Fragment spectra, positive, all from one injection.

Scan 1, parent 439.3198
(95.0853,58)(C7H11+) (107.0852,45)(C8H11+) (119.0852,59)(C9H11+) (121.1009,49)(C9H13+) (145.1008,53)(C11H13+) (159.1165,48)(C12H15+) (161.1322,59)(C12H17+) (173.1323,42)(C13H17+) (175.1478,61)(C13H19+) (185.1319,76)(C14H17+) (187.1476,93)(C14H19+) (189.1631,37)(C14H21+) (199.1480,40)(C15H19+) (201.1633,40)(C15H21+) (231.1371,65)(C15H19O2+) (233.1534,79)(C15H21O2+) (421.3091,37)(C29H41O2+ (loss of H2O)) (439.3190,100)(C29H43O3+ (precursor))
ID: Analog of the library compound (CC(=CCCC(C)C1CCC2(C)C3=CCC4C(C)(C)C(=O)CCC4(C)C3CCC12C)C(=O)O); mass difference -16.0313, -CH4. Likely C29H42O3, observed as [M+H]+. Treat the relationship as a lead only. Retention 6.1 min.

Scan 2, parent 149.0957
(55.0183,4) (69.0337,22)(C4H5O+ (loss of C6H8)) (79.0542,4) (81.0698,6)(C6H9+ (loss of C4H4O)) (91.0541,35)(C7H7+ (loss of C3H6O)) (93.0697,71)(C7H9+ (loss of C3H4O)) (105.0332,12)(C7H5O+ (loss of C3H8)) (105.0696,13)(C8H9+ (loss of C2H4O)) (107.0853,71)(C8H11+ (loss of C2H2O)) (108.0883,4) (121.0284,13) (121.0646,5)(C8H9O+ (loss of C2H4)) (121.1010,51)(C9H13+ (loss of CO)) (122.1043,4) (129.0696,5) (131.0852,100)(C10H11+ (loss of H2O)) (132.0895,7) (149.0958,80)(C10H13O+ (precursor))
ID: The ion is C10H13O+. Retention 6.1 min.

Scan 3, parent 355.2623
(60.9462,5) (76.9146,5) (95.0857,7)(C7H11+) (96.8668,5) (107.0857,37)(C8H11+) (109.1013,34)(C8H13+) (121.1008,7)(C9H13+) (135.1160,6)(C10H15+) (145.1014,7)(C11H13+) (147.1169,6)(C11H15+) (159.1497,6) (179.0341,11) (337.2530,12)(C24H33O+ (loss of H2O)) (355.2622,100)(C24H35O2+ (precursor))
ID: The ion is C24H35O2+. Retention 6.1 min.

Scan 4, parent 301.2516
(81.0700,24)(C6H9+) (95.0854,31)(C7H11+) (105.0699,21)(C8H9+) (107.0855,28)(C8H11+) (121.1013,21)(C9H13+) (135.1166,44)(C10H15+) (147.1166,34)(C11H15+) (149.1319,19)(C11H17+) (159.1168,23)(C12H15+) (161.1324,26)(C12H17+) (173.1323,39)(C13H17+) (175.1479,22)(C13H19+) (187.1475,22)(C14H19+) (189.1642,46)(C14H21+) (201.1637,24)(C15H21+) (227.1789,20)(C17H23+ (loss of C4H10O)) (283.2416,92)(C21H31+ (loss of H2O)) (301.2512,100)(C21H33O+ (precursor))
ID: The ion is C21H33O+. Retention 6.1 min.

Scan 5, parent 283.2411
(81.0697,6)(C6H9+) (95.0854,9)(C7H11+) (107.0853,7)(C8H11+) (109.1009,7)(C8H13+) (119.0853,6)(C9H11+) (135.1163,5)(C10H15+) (147.1163,6)(C11H15+) (149.1322,5)(C11H17+) (159.1166,7)(C12H15+) (161.1326,6)(C12H17+) (173.1322,11)(C13H17+) (175.1478,7)(C13H19+) (187.1480,12)(C14H19+ (loss of C7H12)) (189.1633,6)(C14H21+ (loss of C7H10)) (201.1627,10)(C15H21+ (loss of C6H10)) (213.1635,5)(C16H21+ (loss of C5H10)) (227.1788,9)(C17H23+ (loss of C4H8)) (283.2412,100)(C21H31+ (precursor))
ID: The ion is C21H31+. Retention 6.1 min.
Possible structures for C21H34O2 [M+H-2H2O]+ (probability): C=CC1CCC2C3C(O)CC4CC(O)CCC4(C)C3CCC12C 0.16; C=CC1CCC2C3CCC4CC(O)CCC4(C)C3CC(O)C12C 0.09; other 0.75

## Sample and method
Organism: Rattus norvegicus
MS platform: Q Exactive
Study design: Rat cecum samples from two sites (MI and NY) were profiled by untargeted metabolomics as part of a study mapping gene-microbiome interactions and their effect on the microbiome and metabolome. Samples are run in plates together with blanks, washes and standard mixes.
Setting: site MI
Method: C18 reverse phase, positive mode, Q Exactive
Extract: 50% MeOH
Material: cecum
Project: CMI - SEED - Cecum Metabolomics
Repository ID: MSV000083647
